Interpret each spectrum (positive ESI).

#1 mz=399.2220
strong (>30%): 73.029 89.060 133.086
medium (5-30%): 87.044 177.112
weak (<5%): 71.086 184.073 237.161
C17H35O10+; most likely C17H34O10 as [M+H]+. No structure assigned. Estimated probability 0.93. RT 51 s.
Possible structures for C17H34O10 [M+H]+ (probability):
  O=COCCOCCOCCOCCOCCOCCOCCOCCO (in silico), p=17%
  O=C(O)CCOCCOCCOCCOCCOCCOCCOCCO, p=15%
  something else, p=68%
Peaks:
  m/z 177.112 C8H17O4+
  m/z 133.086 C6H13O3+
  m/z 89.060 C4H9O2+
  m/z 87.044 C4H7O2+
  m/z 73.029 C3H5O2+

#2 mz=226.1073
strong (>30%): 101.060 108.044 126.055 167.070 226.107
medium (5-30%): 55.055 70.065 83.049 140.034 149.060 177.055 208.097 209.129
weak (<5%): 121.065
Composition C11H16NO4+; not identified further. Estimated probability 0.99. RT 23 s.
Peaks:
  m/z 226.107 C11H16NO4+ precursor
  m/z 208.097 C11H14NO3+ (H2O lost)
  m/z 177.055 C10H9O3+ (CH7NO lost)
  m/z 167.070 C9H11O3+ (C2H5NO lost)
  m/z 149.060 C9H9O2+ (C2H7NO2 lost)
  m/z 140.034 C6H6NO3+ (C5H10O lost)
  m/z 126.055 C6H8NO2+
  m/z 121.065 C8H9O+
  m/z 108.044 C6H6NO+
  m/z 101.060 C5H9O2+
  m/z 83.049 C5H7O+
  m/z 70.065 C4H8N+
  m/z 55.055 C4H7+

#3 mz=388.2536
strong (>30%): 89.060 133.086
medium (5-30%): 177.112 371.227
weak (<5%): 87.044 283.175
Octaethylene glycol, OCCOCCOCCOCCOCCOCCOCCOCCO; C16H34O9, [M+NH4]+. No standard was run. Class: Organooxygen compounds. Estimated probability 0.90. RT 37 s.
Possible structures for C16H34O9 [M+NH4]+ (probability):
  Octaethylene glycol, OCCOCCOCCOCCOCCOCCOCCOCCO, p=90%
  something else, p=10%
Peaks:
  m/z 371.227 C16H35O9+ (NH3 lost)
  m/z 177.112 C8H17O4+
  m/z 133.086 C6H13O3+
  m/z 89.060 C4H9O2+
  m/z 87.044 C4H7O2+

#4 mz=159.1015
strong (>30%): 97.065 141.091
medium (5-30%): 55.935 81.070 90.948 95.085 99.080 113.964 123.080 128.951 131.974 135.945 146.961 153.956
C8H15O3+; most likely C8H14O3 as [M+H]+. No structure assigned. Estimated probability 0.95. RT 56 s.
Peaks:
  m/z 141.091 C8H13O2+ (H2O lost)
  m/z 123.080 C8H11O+ (2 H2O lost)
  m/z 99.080 C6H11O+ (C2H4O2 lost)
  m/z 97.065 C6H9O+ (C2H6O2 lost)
  m/z 95.085 C7H11+ (CH2O2 + H2O lost)
  m/z 81.070 C6H9+ (C2H6O3 lost)

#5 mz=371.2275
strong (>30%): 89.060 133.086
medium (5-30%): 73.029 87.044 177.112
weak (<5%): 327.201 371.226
Composition C16H35O9+; not identified further. Class: Organooxygen compounds. Estimated probability 0.99. RT 36 s.
Peaks:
  m/z 371.226 C16H35O9+ precursor
  m/z 327.201 C14H31O8+ (C2H4O lost)
  m/z 177.112 C8H17O4+
  m/z 133.086 C6H13O3+
  m/z 89.060 C4H9O2+
  m/z 87.044 C4H7O2+
  m/z 73.029 C3H5O2+

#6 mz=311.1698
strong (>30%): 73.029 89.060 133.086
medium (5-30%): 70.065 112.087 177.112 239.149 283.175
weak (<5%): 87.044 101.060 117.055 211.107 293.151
C13H27O8+; most likely C13H26O8 as [M+H]+. No structure assigned. Estimated probability 0.97. RT 46 s.
Possible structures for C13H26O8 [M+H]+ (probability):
  O=COCCOCCOCCOCCOCCOCCO, p=57%
  O=C(O)CCOCCOCCOCCOCCOCCO, p=3%
  something else, p=40%
Peaks:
  m/z 283.175 C12H27O7+ (CO lost)
  m/z 239.149 C10H23O6+ (C3H4O2 lost)
  m/z 177.112 C8H17O4+
  m/z 133.086 C6H13O3+
  m/z 89.060 C4H9O2+
  m/z 87.044 C4H7O2+
  m/z 73.029 C3H5O2+

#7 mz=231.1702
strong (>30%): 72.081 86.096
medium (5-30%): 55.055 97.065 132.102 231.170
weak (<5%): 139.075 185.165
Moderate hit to ValylIsoleucine, CCC(C)C(NC(=O)C(N)C(C)C)C(=O)O; C11H22N2O3 as [M+H]+. The formula is firmer than the structure. The isomer Leucylvaline (CC(C)CC(N)C(=O)NC(C(=O)O)C(C)C) fits about as well. Compound class: Carboxylic acids and derivatives. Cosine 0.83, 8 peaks. RT 43 s.
Peaks:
  m/z 231.170 C11H23N2O3+ precursor
  m/z 185.165 C10H21N2O+ (CH2O2 lost)
  m/z 132.102 C6H14NO2+ (C5H9NO lost)
  m/z 86.096 C5H12N+
  m/z 72.081 C4H10N+
  m/z 55.055 C4H7+

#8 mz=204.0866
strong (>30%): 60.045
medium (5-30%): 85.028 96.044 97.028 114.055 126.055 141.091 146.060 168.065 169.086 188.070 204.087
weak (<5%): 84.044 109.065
Composition C8H14NO5+; not identified further. Estimated probability 1.00. RT 45 s.
Peaks:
  m/z 204.087 C8H14NO5+ precursor
  m/z 168.065 C8H10NO3+ (2 H2O lost)
  m/z 126.055 C6H8NO2+ (C2H6O3 lost)
  m/z 114.055 C5H8NO2+ (C3H6O3 lost)
  m/z 109.065 C7H9O+ (CH5NO4 lost)
  m/z 97.028 C5H5O2+
  m/z 96.044 C5H6NO+
  m/z 85.028 C4H5O2+
  m/z 84.044 C4H6NO+
  m/z 60.045 C2H6NO+

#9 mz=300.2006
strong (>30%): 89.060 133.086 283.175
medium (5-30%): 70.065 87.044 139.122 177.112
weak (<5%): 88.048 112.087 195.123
Hexaethylene glycol, OCCOCCOCCOCCOCCOCCO; C12H26O7, [M+NH4]+. No standard was run. Class: Organooxygen compounds. Estimated probability 0.93. RT 49 s.
Possible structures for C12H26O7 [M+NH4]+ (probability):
  Hexaethylene glycol, OCCOCCOCCOCCOCCOCCO, p=93%
  something else, p=7%
Peaks:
  m/z 283.175 C12H27O7+ (NH3 lost)
  m/z 133.086 C6H13O3+
  m/z 89.060 C4H9O2+
  m/z 87.044 C4H7O2+

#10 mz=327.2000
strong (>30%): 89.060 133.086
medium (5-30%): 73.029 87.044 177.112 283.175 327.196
Composition C14H31O8+; not identified further. Class: Organooxygen compounds. Estimated probability 1.00. RT 45 s.
Peaks:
  m/z 283.175 C12H27O7+ (C2H4O lost)
  m/z 177.112 C8H17O4+
  m/z 133.086 C6H13O3+
  m/z 89.060 C4H9O2+
  m/z 87.044 C4H7O2+
  m/z 73.029 C3H5O2+

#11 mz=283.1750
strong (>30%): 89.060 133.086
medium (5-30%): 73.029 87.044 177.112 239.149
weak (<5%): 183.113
C12H26O7, seen as [M+H]+. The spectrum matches Hexaethylene glycol, OCCOCCOCCOCCOCCOCCO (MSI level 2). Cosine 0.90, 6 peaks. RT 53 s.
Peaks:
  m/z 239.149 C10H23O6+ (C2H4O lost)
  m/z 177.112 C8H17O4+
  m/z 133.086 C6H13O3+
  m/z 89.060 C4H9O2+
  m/z 87.044 C4H7O2+

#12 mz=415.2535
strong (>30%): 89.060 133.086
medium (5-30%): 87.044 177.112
Formula C18H38O10, ion [M+H]+. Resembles Nonaethylene glycol (O(CCOCCOCCOCCO)CCOCCOCCOCCOCCO) but not peak for peak; possibly an isomer. Class: Organic oxygen compounds / Organooxygen compounds. RT 2 s.
Peaks:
  m/z 177.112 C8H17O4+
  m/z 133.086 C6H13O3+
  m/z 89.060 C4H9O2+
  m/z 87.044 C4H7O2+

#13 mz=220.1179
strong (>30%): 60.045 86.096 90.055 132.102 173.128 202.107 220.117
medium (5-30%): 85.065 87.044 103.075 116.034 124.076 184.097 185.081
Composition C9H18NO5+; not identified further. Estimated probability 1.00. RT 31 s.
Peaks:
  m/z 220.117 C9H18NO5+ precursor
  m/z 202.107 C9H16NO4+ (H2O lost)
  m/z 185.081 C9H13O4+ (H2O + NH3 lost)
  m/z 184.097 C9H14NO3+ (2 H2O lost)
  m/z 132.102 C6H14NO2+ (C3H4O3 lost)
  m/z 124.076 C7H10NO+ (C2H8O4 lost)
  m/z 116.034 C4H6NO3+
  m/z 103.075 C5H11O2+
  m/z 90.055 C3H8NO2+
  m/z 87.044 C4H7O2+
  m/z 86.096 C5H12N+
  m/z 85.065 C5H9O+
  m/z 60.045 C2H6NO+

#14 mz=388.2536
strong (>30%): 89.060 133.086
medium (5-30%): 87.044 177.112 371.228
Octaethylene glycol, OCCOCCOCCOCCOCCOCCOCCOCCO; C16H34O9, [M+NH4]+. No standard was run. Class: Organooxygen compounds. Estimated probability 0.91. RT 48 s.
Possible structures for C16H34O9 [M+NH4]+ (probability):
  Octaethylene glycol, OCCOCCOCCOCCOCCOCCOCCOCCO, p=91%
  something else, p=9%
Peaks:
  m/z 371.228 C16H35O9+ (NH3 lost)
  m/z 177.112 C8H17O4+
  m/z 133.086 C6H13O3+
  m/z 89.060 C4H9O2+
  m/z 87.044 C4H7O2+

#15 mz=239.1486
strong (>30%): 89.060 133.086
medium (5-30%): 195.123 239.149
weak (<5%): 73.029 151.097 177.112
Composition C10H23O6+; not identified further. Class: Organooxygen compounds. Possibly formed in the source. Estimated probability 1.00. RT 3 s.
Peaks:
  m/z 239.149 C10H23O6+ precursor
  m/z 195.123 C8H19O5+ (C2H4O lost)
  m/z 133.086 C6H13O3+
  m/z 89.060 C4H9O2+
  m/z 73.029 C3H5O2+

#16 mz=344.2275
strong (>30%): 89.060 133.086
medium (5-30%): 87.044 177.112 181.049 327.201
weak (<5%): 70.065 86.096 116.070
heptaethylene glycol, OCCOCCOCCOCCOCCOCCOCCO; C14H30O8, [M+NH4]+. No standard was run. Class: Organooxygen compounds. Estimated probability 0.95. RT 38 s.
Possible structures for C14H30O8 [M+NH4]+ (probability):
  heptaethylene glycol, OCCOCCOCCOCCOCCOCCOCCO, p=95%
  something else, p=5%
Peaks:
  m/z 327.201 C14H31O8+ (NH3 lost)
  m/z 177.112 C8H17O4+
  m/z 133.086 C6H13O3+
  m/z 89.060 C4H9O2+
  m/z 87.044 C4H7O2+

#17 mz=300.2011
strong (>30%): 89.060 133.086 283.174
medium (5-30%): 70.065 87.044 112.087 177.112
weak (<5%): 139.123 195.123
Hexaethylene glycol, OCCOCCOCCOCCOCCOCCO; C12H26O7, [M+NH4]+. No standard was run. Class: Organooxygen compounds. Estimated probability 0.93. RT 59 s.
Possible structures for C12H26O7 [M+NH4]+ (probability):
  Hexaethylene glycol, OCCOCCOCCOCCOCCOCCO, p=93%
  something else, p=7%
Peaks:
  m/z 283.174 C12H27O7+ (NH3 lost)
  m/z 195.123 C8H19O5+
  m/z 133.086 C6H13O3+
  m/z 89.060 C4H9O2+
  m/z 87.044 C4H7O2+

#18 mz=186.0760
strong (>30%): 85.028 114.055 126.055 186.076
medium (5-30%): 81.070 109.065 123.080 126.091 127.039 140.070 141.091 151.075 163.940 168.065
Best ion formula, uncertain: C8H12NO4+. Estimated probability 0.81. RT 33 s.
Peaks:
  m/z 186.076 C8H12NO4+ precursor
  m/z 168.065 C8H10NO3+ (H2O lost)
  m/z 140.070 C7H10NO2+ (CH2O2 lost)
  m/z 127.039 C6H7O3+ (C2H5NO lost)
  m/z 126.055 C6H8NO2+ (C2H4O2 lost)
  m/z 114.055 C5H8NO2+ (C3H4O2 lost)
  m/z 109.065 C7H9O+ (CH3NO3 lost)
  m/z 85.028 C4H5O2+
  m/z 81.070 C6H9+

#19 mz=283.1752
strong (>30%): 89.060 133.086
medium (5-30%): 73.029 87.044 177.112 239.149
C12H26O7, seen as [M+H]+. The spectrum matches Hexaethylene glycol, OCCOCCOCCOCCOCCOCCO (MSI level 2). (Organooxygen compounds). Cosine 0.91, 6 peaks. RT 42 s.
Peaks:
  m/z 239.149 C10H23O6+ (C2H4O lost)
  m/z 177.112 C8H17O4+
  m/z 133.086 C6H13O3+
  m/z 89.060 C4H9O2+
  m/z 87.044 C4H7O2+

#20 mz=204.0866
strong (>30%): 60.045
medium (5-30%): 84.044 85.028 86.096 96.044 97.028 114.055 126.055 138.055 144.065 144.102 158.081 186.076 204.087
Composition C8H14NO5+; not identified further. Estimated probability 0.99. RT 22 s.
Peaks:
  m/z 204.087 C8H14NO5+ precursor
  m/z 186.076 C8H12NO4+ (H2O lost)
  m/z 158.081 C7H12NO3+ (CH2O2 lost)
  m/z 144.065 C6H10NO3+ (C2H4O2 lost)
  m/z 138.055 C7H8NO2+ (CH6O3 lost)
  m/z 126.055 C6H8NO2+ (C2H6O3 lost)
  m/z 114.055 C5H8NO2+ (C3H6O3 lost)
  m/z 97.028 C5H5O2+
  m/z 96.044 C5H6NO+
  m/z 86.096 C5H12N+
  m/z 85.028 C4H5O2+
  m/z 84.044 C4H6NO+
  m/z 60.045 C2H6NO+

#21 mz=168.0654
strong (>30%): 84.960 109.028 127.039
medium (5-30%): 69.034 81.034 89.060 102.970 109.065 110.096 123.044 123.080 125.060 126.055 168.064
Composition C8H10NO3+; not identified further. Estimated probability 0.98. RT 36 s.
Peaks:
  m/z 168.064 C8H10NO3+ precursor
  m/z 127.039 C6H7O3+ (C2H3N lost)
  m/z 126.055 C6H8NO2+ (C2H2O lost)
  m/z 125.060 C7H9O2+ (HNCO lost)
  m/z 123.044 C7H7O2+ (CH3NO lost)
  m/z 109.065 C7H9O+ (CHNO2 lost)
  m/z 109.028 C6H5O2+ (C2H5NO lost)
  m/z 81.034 C5H5O+ (C3H5NO2 lost)
  m/z 69.034 C4H5O+ (C4H5NO2 lost)

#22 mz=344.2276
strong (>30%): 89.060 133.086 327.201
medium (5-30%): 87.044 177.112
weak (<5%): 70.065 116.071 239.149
heptaethylene glycol, OCCOCCOCCOCCOCCOCCOCCO; C14H30O8, [M+NH4]+. No standard was run. Class: Organooxygen compounds. Estimated probability 0.96. RT 48 s.
Possible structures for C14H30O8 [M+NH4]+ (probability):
  heptaethylene glycol, OCCOCCOCCOCCOCCOCCOCCO, p=96%
  something else, p=4%
Peaks:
  m/z 327.201 C14H31O8+ (NH3 lost)
  m/z 177.112 C8H17O4+
  m/z 133.086 C6H13O3+
  m/z 89.060 C4H9O2+
  m/z 87.044 C4H7O2+

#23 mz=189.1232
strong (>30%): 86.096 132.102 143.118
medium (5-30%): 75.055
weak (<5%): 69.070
C8H17N2O3+; most likely C8H16N2O3 as [M+H]+. No structure assigned. Class: Carboxylic acids and derivatives. Estimated probability 0.96. RT 33 s.
Possible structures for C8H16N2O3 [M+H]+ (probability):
  Gly-Ile, CCC(C)C(NC(=O)CN)C(=O)O, p=15%
  Gly-Leu, CC(C)CC(NC(=O)CN)C(=O)O, p=12%
  something else, p=73%
Peaks:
  m/z 143.118 C7H15N2O+ (CH2O2 lost)
  m/z 132.102 C6H14NO2+ (C2H3NO lost)
  m/z 86.096 C5H12N+
  m/z 75.055 C2H7N2O+

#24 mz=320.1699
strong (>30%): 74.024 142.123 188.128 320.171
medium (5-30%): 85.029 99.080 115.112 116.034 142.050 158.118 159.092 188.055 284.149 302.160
C14H26NO7+; most likely C14H25NO7 as [M+H]+. No structure assigned. Estimated probability 0.95. RT 42 s.
Peaks:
  m/z 320.171 C14H26NO7+ precursor
  m/z 302.160 C14H24NO6+ (H2O lost)
  m/z 284.149 C14H22NO5+ (2 H2O lost)
  m/z 188.128 C9H18NO3+
  m/z 188.055 C7H10NO5+
  m/z 158.118 C8H16NO2+
  m/z 142.123 C8H16NO+
  m/z 142.050 C6H8NO3+
  m/z 116.034 C4H6NO3+
  m/z 115.112 C7H15O+
  m/z 99.080 C6H11O+
  m/z 85.029 C4H5O2+
  m/z 74.024 C2H4NO2+

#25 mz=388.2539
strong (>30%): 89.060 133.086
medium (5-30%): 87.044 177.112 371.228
Octaethylene glycol, OCCOCCOCCOCCOCCOCCOCCOCCO; C16H34O9, [M+NH4]+. No standard was run. Class: Organooxygen compounds. Estimated probability 0.91. RT 7 s.
Possible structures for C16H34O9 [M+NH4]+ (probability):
  Octaethylene glycol, OCCOCCOCCOCCOCCOCCOCCOCCO, p=91%
  something else, p=9%
Peaks:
  m/z 371.228 C16H35O9+ (NH3 lost)
  m/z 177.112 C8H17O4+
  m/z 133.086 C6H13O3+
  m/z 89.060 C4H9O2+
  m/z 87.044 C4H7O2+

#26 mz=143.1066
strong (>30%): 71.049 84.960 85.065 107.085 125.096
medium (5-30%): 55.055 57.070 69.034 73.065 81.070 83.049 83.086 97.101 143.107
Composition C8H15O2+; not identified further. Estimated probability 1.00. RT 60 s.
Peaks:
  m/z 143.107 C8H15O2+ precursor
  m/z 125.096 C8H13O+ (H2O lost)
  m/z 107.085 C8H11+ (2 H2O lost)
  m/z 97.101 C7H13+ (CH2O2 lost)
  m/z 85.065 C5H9O+ (C3H6O lost)
  m/z 83.086 C6H11+ (C2H4O2 lost)
  m/z 83.049 C5H7O+ (C3H8O lost)
  m/z 81.070 C6H9+ (C2H6O2 lost)
  m/z 73.065 C4H9O+ (C4H6O lost)
  m/z 71.049 C4H7O+ (C4H8O lost)
  m/z 69.034 C4H5O+ (C4H10O lost)
  m/z 57.070 C4H9+ (C4H6O2 lost)
  m/z 55.055 C4H7+ (C4H8O2 lost)

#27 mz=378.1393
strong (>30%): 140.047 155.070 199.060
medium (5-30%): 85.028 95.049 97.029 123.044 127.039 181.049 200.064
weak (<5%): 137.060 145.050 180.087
Glucosyringic acid, COc1cc(C(=O)O)cc(OC)c1OC1OC(CO)C(O)C(O)C1O or a close isomer (C15H20O10, [M+NH4]+). Estimated probability 0.94. RT 53 s.
Possible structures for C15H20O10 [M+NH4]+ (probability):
  Glucosyringic acid, COc1cc(C(=O)O)cc(OC)c1OC1OC(CO)C(O)C(O)C1O, p=40%
  Benzoic acid + 1O, 2MeO, O-Hex, COc1cc(C(=O)OC2OC(CO)C(O)C(O)C2O)cc(OC)c1O, p=12%
  something else, p=48%
Peaks:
  m/z 199.060 C9H11O5+
  m/z 181.049 C9H9O4+
  m/z 155.070 C8H11O3+
  m/z 140.047 C7H8O3+•
  m/z 137.060 C8H9O2+
  m/z 127.039 C6H7O3+
  m/z 123.044 C7H7O2+
  m/z 97.029 C5H5O2+
  m/z 95.049 C6H7O+
  m/z 85.028 C4H5O2+

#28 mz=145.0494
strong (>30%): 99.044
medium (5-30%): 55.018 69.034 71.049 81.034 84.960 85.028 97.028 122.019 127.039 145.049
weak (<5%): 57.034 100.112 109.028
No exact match. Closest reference: Monomethyl glutaric acid, COC(=O)CCCC(=O)O ([M+H-H2O]+ 129.0546), shifted by +15.9949 (+O). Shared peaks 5, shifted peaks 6. Ion formula C6H9O4+. Likely change: an extra oxygen (hydroxylated or oxidized form). Treat the relationship as a lead only. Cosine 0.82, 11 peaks. RT 46 s.
Peaks:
  m/z 145.049 C6H9O4+ precursor
  m/z 127.039 C6H7O3+ (H2O lost)
  m/z 99.044 C5H7O2+ (CH2O2 lost)
  m/z 97.028 C5H5O2+ (CH4O2 lost)
  m/z 85.028 C4H5O2+ (C2H4O2 lost)
  m/z 81.034 C5H5O+ (CH2O2 + H2O lost)
  m/z 71.049 C4H7O+ (C2H2O3 lost)
  m/z 69.034 C4H5O+ (C2H4O3 lost)
  m/z 57.034 C3H5O+ (C3H4O3 lost)
  m/z 55.018 C3H3O+ (C3H6O3 lost)

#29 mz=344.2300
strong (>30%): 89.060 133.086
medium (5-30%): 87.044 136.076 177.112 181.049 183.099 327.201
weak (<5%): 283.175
heptaethylene glycol, OCCOCCOCCOCCOCCOCCOCCO; C14H30O8, [M+NH4]+. No standard was run. Class: Organooxygen compounds. Estimated probability 0.96. RT 59 s.
Possible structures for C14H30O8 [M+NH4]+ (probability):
  heptaethylene glycol, OCCOCCOCCOCCOCCOCCOCCO, p=96%
  something else, p=4%
Peaks:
  m/z 327.201 C14H31O8+ (NH3 lost)
  m/z 283.175 C12H27O7+ (C2H7NO lost)
  m/z 177.112 C8H17O4+
  m/z 133.086 C6H13O3+
  m/z 89.060 C4H9O2+
  m/z 87.044 C4H7O2+

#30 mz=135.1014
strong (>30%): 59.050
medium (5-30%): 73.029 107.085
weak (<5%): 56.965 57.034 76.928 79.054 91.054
C6H15O3+; most likely C6H14O3 as [M+H]+. No structure assigned. Estimated probability 0.95. RT 38 s.
Possible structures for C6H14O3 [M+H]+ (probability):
  Diglyme, COCCOCCOC, p=4%
  poly(propylene glycol) macromolecule, CC(O)COC(C)CO, p=3%
  1,1'-oxydi-2-propanol, CC(O)COCC(C)O, p=3%
  something else, p=90%
Peaks:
  m/z 73.029 C3H5O2+ (C3H10O lost)
  m/z 59.050 C3H7O+ (C3H8O2 lost)

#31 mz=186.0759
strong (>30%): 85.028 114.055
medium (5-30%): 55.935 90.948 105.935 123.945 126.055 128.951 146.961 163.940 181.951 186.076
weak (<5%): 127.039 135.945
Composition C8H12NO4+; not identified further. Estimated probability 0.99. RT 4 s.
Peaks:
  m/z 186.076 C8H12NO4+ precursor
  m/z 127.039 C6H7O3+ (C2H5NO lost)
  m/z 126.055 C6H8NO2+ (C2H4O2 lost)
  m/z 114.055 C5H8NO2+ (C3H4O2 lost)
  m/z 85.028 C4H5O2+

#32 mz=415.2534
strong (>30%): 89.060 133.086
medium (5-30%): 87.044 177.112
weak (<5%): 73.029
Formula C18H38O10, ion [M+H]+. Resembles Nonaethylene glycol (OCCOCCOCCOCCOCCOCCOCCOCCOCCO) but not peak for peak; possibly an isomer. RT 46 s.
Peaks:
  m/z 177.112 C8H17O4+
  m/z 133.086 C6H13O3+
  m/z 89.060 C4H9O2+
  m/z 87.044 C4H7O2+

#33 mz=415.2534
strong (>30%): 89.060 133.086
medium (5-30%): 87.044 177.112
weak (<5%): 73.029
Tentative: Nonaethylene glycol (C18H38O10, [M+H]+), OCCOCCOCCOCCOCCOCCOCCOCCOCCO, or a close isomer. Class: Organic oxygen compounds > Organooxygen compounds. RT 57 s.
Peaks:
  m/z 177.112 C8H17O4+
  m/z 133.086 C6H13O3+
  m/z 89.060 C4H9O2+
  m/z 87.044 C4H7O2+

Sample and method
Source given for the study: environmental samples
MS platform: Q Exactive
Preparation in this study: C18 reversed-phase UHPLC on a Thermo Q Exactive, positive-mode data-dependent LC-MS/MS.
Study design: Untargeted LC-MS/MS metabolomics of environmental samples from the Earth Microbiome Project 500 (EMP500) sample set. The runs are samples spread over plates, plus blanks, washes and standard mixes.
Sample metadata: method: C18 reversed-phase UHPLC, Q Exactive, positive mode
Data set: EMP 500 Metabolomics
